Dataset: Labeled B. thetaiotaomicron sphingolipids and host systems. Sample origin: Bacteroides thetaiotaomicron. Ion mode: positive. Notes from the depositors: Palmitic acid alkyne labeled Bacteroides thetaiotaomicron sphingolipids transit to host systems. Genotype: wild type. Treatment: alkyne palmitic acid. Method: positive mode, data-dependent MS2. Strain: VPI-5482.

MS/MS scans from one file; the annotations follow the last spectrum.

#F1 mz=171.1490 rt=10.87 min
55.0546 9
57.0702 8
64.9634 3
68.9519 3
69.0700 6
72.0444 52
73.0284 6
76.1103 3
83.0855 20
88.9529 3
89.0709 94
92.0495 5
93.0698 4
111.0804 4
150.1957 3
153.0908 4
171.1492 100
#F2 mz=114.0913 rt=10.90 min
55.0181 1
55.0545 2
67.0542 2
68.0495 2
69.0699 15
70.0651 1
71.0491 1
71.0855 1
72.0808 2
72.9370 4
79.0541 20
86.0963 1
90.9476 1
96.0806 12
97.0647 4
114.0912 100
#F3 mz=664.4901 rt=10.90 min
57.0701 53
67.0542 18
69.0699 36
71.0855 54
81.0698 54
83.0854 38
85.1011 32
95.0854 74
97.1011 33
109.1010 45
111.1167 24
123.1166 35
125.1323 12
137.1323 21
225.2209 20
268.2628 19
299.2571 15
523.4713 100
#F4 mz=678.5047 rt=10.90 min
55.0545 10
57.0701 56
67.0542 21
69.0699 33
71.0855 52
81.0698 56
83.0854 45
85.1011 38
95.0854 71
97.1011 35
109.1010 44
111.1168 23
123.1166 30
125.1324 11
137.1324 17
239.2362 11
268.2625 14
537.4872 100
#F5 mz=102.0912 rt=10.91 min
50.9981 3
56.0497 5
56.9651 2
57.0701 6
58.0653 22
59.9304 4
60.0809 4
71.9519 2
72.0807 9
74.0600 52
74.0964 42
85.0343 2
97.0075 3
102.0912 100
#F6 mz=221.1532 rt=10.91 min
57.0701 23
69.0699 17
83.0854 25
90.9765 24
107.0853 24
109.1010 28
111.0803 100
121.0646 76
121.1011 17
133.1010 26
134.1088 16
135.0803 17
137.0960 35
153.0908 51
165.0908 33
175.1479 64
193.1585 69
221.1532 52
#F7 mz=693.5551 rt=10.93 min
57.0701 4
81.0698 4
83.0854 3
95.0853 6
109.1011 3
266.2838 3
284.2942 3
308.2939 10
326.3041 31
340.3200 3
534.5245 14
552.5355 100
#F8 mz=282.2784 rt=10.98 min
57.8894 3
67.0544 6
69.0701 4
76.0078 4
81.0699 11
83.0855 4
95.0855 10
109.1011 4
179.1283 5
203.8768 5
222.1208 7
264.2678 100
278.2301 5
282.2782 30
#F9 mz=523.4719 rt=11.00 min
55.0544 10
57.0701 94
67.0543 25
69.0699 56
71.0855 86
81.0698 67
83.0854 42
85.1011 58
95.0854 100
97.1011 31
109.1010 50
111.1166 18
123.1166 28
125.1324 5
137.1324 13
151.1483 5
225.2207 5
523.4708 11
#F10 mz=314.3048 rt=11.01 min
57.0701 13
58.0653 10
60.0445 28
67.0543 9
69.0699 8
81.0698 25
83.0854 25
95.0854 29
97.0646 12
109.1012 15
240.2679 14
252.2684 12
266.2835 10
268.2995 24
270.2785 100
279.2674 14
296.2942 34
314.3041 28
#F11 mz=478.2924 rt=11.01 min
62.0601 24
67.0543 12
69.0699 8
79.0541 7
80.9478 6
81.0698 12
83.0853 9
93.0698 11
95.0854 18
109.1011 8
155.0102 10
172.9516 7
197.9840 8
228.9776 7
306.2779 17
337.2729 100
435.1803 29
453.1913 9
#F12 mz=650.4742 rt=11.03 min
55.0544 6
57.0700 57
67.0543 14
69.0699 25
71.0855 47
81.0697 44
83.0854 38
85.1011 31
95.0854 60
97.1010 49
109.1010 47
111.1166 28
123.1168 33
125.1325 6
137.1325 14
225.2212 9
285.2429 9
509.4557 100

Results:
F1 (171.1490): C9H19N2O+; most likely C9H18N2O as [M+H]+. No structure assigned.
Possible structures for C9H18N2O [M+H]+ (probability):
  3-Cyclohexyl-1,1-dimethylurea, CN(C)C(=O)NC1CCCCC1 0.35
  not listed 0.65
Annotated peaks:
  171.1492: precursor
  111.0804: C7H11O+
  93.0698: C7H9+
  92.0495: C6H6N+
  89.0709: C3H9N2O+
  83.0855: C6H11+
  72.0444: C3H6NO+
  69.0700: C5H9+
  57.0702: C4H9+
  55.0546: C4H7+
F2 (114.0913): The ion is C6H12NO+.
Annotated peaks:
  114.0912: precursor
  97.0647: C6H9O+
  96.0806: C6H10N+
  86.0963: C5H12N+
  79.0541: C6H7+
  72.0808: C4H10N+
  71.0855: C5H11+
  71.0491: C4H7O+
  70.0651: C4H8N+
  69.0699: C5H9+
  68.0495: C4H6N+
  67.0542: C5H7+
  55.0545: C4H7+
  55.0181: C3H3O+
F3 (664.4901): phosphatidylethanolamine; PE 30:0; C35H70NO8P; [M+H]+.
Annotated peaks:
  523.4713: C33H63O4+
  299.2571: C18H35O3+
  268.2628: C17H34NO+
  225.2209: C15H29O+
  137.1323: C10H17+
  125.1323: C9H17+
  123.1166: C9H15+
  111.1167: C8H15+
  109.1010: C8H13+
  97.1011: C7H13+
  95.0854: C7H11+
  85.1011: C6H13+
  83.0854: C6H11+
  81.0698: C6H9+
  71.0855: C5H11+
  69.0699: C5H9+
  67.0542: C5H7+
  57.0701: C4H9+
F4 (678.5047): Fragments are those of a phosphatidylethanolamine. Mass fits PE 31:0, C36H72NO8P, as [M+H]+.
Annotated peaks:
  537.4872: C34H65O4+
  268.2625: C17H34NO+
  239.2362: C16H31O+
  137.1324: C10H17+
  125.1324: C9H17+
  123.1166: C9H15+
  111.1168: C8H15+
  109.1010: C8H13+
  97.1011: C7H13+
  95.0854: C7H11+
  85.1011: C6H13+
  83.0854: C6H11+
  81.0698: C6H9+
  71.0855: C5H11+
  69.0699: C5H9+
  67.0542: C5H7+
  57.0701: C4H9+
  55.0545: C4H7+
F5 (102.0912): The ion is C5H12NO+. May be an in-source fragment.
Annotated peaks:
  102.0912: precursor
  74.0964: C4H12N+
  74.0600: C3H8NO+
  72.0807: C4H10N+
  60.0809: C3H10N+
  58.0653: C3H8N+
  57.0701: C4H9+
  56.0497: C3H6N+
F6 (221.1532): The ion is C14H21O2+.
Annotated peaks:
  221.1532: precursor
  193.1585: C13H21O+
  175.1479: C13H19+
  165.0908: C10H13O2+
  153.0908: C9H13O2+
  137.0960: C9H13O+
  135.0803: C9H11O+
  134.1088: C10H14+•
  133.1010: C10H13+
  121.1011: C9H13+
  121.0646: C8H9O+
  111.0803: C7H11O+
  109.1010: C8H13+
  107.0853: C8H11+
  83.0854: C6H11+
  69.0699: C5H9+
  57.0701: C4H9+
F7 (693.5551): C37H78N2O7P+; most likely C37H77N2O7P as [M+H]+. No structure assigned. Class: Organic phosphoric acids and derivatives.
Annotated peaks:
  552.5355: C35H70NO3+
  534.5245: C35H68NO2+
  326.3041: C20H40NO2+
  308.2939: C20H38NO+
  95.0853: C7H11+
  81.0698: C6H9+
F8 (282.2784): C18H36NO+; most likely C18H35NO as [M+H]+. No structure assigned.
Annotated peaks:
  282.2782: precursor
  264.2678: C18H34N+
  109.1011: C8H13+
  95.0855: C7H11+
  83.0855: C6H11+
  81.0699: C6H9+
  69.0701: C5H9+
  67.0544: C5H7+
F9 (523.4719): The ion is C33H63O4+. Class: Glycerolipids.
Annotated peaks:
  523.4708: precursor
  225.2207: C15H29O+
  151.1483: C11H19+
  137.1324: C10H17+
  125.1324: C9H17+
  123.1166: C9H15+
  111.1166: C8H15+
  109.1010: C8H13+
  97.1011: C7H13+
  95.0854: C7H11+
  85.1011: C6H13+
  83.0854: C6H11+
  81.0698: C6H9+
  71.0855: C5H11+
  69.0699: C5H9+
  67.0543: C5H7+
  57.0701: C4H9+
  55.0544: C4H7+
F10 (314.3048): The ion is C19H40NO2+.
Annotated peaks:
  314.3041: precursor
  296.2942: C19H38NO+
  279.2674: C19H35O+
  270.2785: C17H36NO+
  268.2995: C18H38N+
  266.2835: C18H36N+
  252.2684: C17H34N+
  240.2679: C16H34N+
  109.1012: C8H13+
  97.0646: C6H9O+
  95.0854: C7H11+
  83.0854: C6H11+
  81.0698: C6H9+
  69.0699: C5H9+
  67.0543: C5H7+
  60.0445: C2H6NO+
  58.0653: C3H8N+
  57.0701: C4H9+
F11 (478.2924): lysophosphatidylethanolamine; LPE 18:2; C23H44NO7P; [M+H]+. Double-bond position and branching are not determined.
Annotated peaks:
  337.2729: C21H37O3+
  306.2779: C20H36NO+
  155.0102: C3H8O5P+
  109.1011: C8H13+
  95.0854: C7H11+
  93.0698: C7H9+
  83.0853: C6H11+
  81.0698: C6H9+
  79.0541: C6H7+
  69.0699: C5H9+
  67.0543: C5H7+
  62.0601: C2H8NO+
F12 (650.4742): [M+H]+ of PE 29:0, C34H68NO8P (rule-based lipid annotation).
Annotated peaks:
  509.4557: C32H61O4+
  285.2429: C17H33O3+
  225.2212: C15H29O+
  137.1325: C10H17+
  125.1325: C9H17+
  123.1168: C9H15+
  111.1166: C8H15+
  109.1010: C8H13+
  97.1010: C7H13+
  95.0854: C7H11+
  85.1011: C6H13+
  83.0854: C6H11+
  81.0697: C6H9+
  71.0855: C5H11+
  69.0699: C5H9+
  67.0543: C5H7+
  57.0700: C4H9+
  55.0544: C4H7+
